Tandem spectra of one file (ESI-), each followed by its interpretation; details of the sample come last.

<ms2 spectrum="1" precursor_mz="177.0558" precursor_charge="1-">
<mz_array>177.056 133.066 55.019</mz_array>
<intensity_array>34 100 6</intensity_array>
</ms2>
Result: Composition C10H9O3-; not identified further. Possibly formed in the source. Estimated probability 1.00.
Annotated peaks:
  177.056 C10H9O3- precursor
  133.066 C9H9O- (loss of CO2)
  55.019 C3H3O-

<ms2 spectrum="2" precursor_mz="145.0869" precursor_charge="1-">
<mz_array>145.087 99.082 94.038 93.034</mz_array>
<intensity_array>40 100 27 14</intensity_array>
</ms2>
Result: Composition C7H13O3-; not identified further. Estimated probability 1.00.
Annotated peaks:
  145.087 C7H13O3- precursor
  99.082 C6H11O- (loss of CH2O2)
  93.034 C6H5O- (loss of CH8O2)

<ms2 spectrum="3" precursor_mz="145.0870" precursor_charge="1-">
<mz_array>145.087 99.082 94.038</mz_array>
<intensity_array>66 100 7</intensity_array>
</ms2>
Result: Composition C7H13O3-; not identified further. Estimated probability 1.00.
Annotated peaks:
  145.087 C7H13O3- precursor
  99.082 C6H11O- (loss of CH2O2)

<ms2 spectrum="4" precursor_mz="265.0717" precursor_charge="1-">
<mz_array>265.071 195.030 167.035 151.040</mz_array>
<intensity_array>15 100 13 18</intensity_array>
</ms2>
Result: Likely formula C13H14O6 ([M-H]-, ion C13H13O6-). Estimated probability 0.98.
Annotated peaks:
  265.071 C13H13O6- precursor
  195.030 C9H7O5- (loss of C4H6O)
  167.035 C8H7O4- (loss of C5H6O2)
  151.040 C8H7O3-

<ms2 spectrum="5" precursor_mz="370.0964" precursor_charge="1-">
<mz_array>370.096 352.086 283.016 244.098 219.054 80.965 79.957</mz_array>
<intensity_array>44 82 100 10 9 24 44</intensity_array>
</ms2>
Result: Likely formula C16H21NO7S ([M-H]-, ion C16H20NO7S-). Estimated probability 0.73.
Annotated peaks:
  370.096 C16H20NO7S- precursor
  352.086 C16H18NO6S- (loss of H2O)
  283.016 C11H9NO6S-•
  244.098 C14H14NO3-
  80.965 HO3S-

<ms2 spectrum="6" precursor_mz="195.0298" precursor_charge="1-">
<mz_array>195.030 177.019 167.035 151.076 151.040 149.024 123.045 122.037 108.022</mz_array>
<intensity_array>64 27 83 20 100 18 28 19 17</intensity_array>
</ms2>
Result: Composition C9H7O5-; not identified further. Estimated probability 1.00.
Annotated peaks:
  195.030 C9H7O5- precursor
  177.019 C9H5O4- (loss of H2O)
  167.035 C8H7O4- (loss of CO)
  151.040 C8H7O3- (loss of CO2)
  149.024 C8H5O3- (loss of CH2O2)
  123.045 C7H7O2- (loss of C2O3)
  122.037 C7H6O2-•
  108.022 C6H4O2-•

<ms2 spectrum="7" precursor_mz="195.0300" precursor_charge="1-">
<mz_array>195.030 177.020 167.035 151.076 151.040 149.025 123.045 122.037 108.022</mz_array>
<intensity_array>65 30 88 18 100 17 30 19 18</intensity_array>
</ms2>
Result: Composition C9H7O5-; not identified further. Estimated probability 1.00.
Annotated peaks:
  195.030 C9H7O5- precursor
  177.020 C9H5O4- (loss of H2O)
  167.035 C8H7O4- (loss of CO)
  151.040 C8H7O3- (loss of CO2)
  149.025 C8H5O3- (loss of CH2O2)
  123.045 C7H7O2- (loss of C2O3)
  122.037 C7H6O2-•
  108.022 C6H4O2-•

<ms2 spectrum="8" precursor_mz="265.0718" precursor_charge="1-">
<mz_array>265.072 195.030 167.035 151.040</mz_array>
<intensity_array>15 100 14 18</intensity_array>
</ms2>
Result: Likely formula C13H14O6 ([M-H]-, ion C13H13O6-). Estimated probability 0.98.
Annotated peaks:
  265.072 C13H13O6- precursor
  195.030 C9H7O5- (loss of C4H6O)
  167.035 C8H7O4- (loss of C5H6O2)
  151.040 C8H7O3-

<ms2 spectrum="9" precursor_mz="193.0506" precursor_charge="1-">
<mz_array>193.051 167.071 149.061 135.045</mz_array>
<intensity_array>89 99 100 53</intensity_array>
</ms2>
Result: Likely formula C10H10O4 ([M-H]-, ion C10H9O4-). Estimated probability 0.91.
Annotated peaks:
  193.051 C10H9O4- precursor
  149.061 C9H9O2- (loss of CO2)
  135.045 C8H7O2- (loss of C2H2O2)
Structure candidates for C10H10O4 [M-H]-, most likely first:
  5-hydroxy-3,4-dihydro-2H-chromene-3-carboxylic acid, O=C(O)C1COc2cccc(O)c2C1: 0.27
  bicyclo[4.2.0]octa-2,4-diene-1,4-dicarboxylic acid, O=C(O)C1=CC2CCC2(C(=O)O)C=C1: 0.08
  not listed: 0.65

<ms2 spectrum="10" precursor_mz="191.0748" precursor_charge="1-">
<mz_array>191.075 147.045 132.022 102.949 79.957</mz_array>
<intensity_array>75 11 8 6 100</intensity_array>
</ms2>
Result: Likely formula C8H16O3S ([M-H]-, ion C8H15O3S-). Class: Organic sulfonic acids and derivatives. Estimated probability 0.94.
Structure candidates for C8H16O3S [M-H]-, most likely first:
  oct-2-ene-1-sulfonic acid, CCCCCC=CCS(=O)(=O)O: 0.16
  2-cyclohexylethanesulfonic acid, O=S(=O)(O)CCC1CCCCC1: 0.03
  not listed: 0.81

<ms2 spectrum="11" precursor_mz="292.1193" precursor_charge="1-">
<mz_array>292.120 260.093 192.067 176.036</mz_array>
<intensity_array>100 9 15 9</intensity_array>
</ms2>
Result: Likely formula C15H19NO5 ([M-H]-, ion C15H18NO5-). Estimated probability 0.96.
Annotated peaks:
  292.120 C15H18NO5- precursor
  260.093 C14H14NO4- (loss of CH4O)
  192.067 C10H10NO3-
  176.036 C9H6NO3-

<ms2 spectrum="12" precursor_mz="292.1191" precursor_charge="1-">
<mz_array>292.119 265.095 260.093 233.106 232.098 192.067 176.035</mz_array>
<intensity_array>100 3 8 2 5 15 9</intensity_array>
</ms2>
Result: Composition C15H18NO5-; not identified further. Estimated probability 1.00.
Annotated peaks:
  292.119 C15H18NO5- precursor
  265.095 C13H15NO5-•
  260.093 C14H14NO4- (loss of CH4O)
  233.106 C13H15NO3-•
  232.098 C13H14NO3- (loss of C2H4O2)
  192.067 C10H10NO3-
  176.035 C9H6NO3-
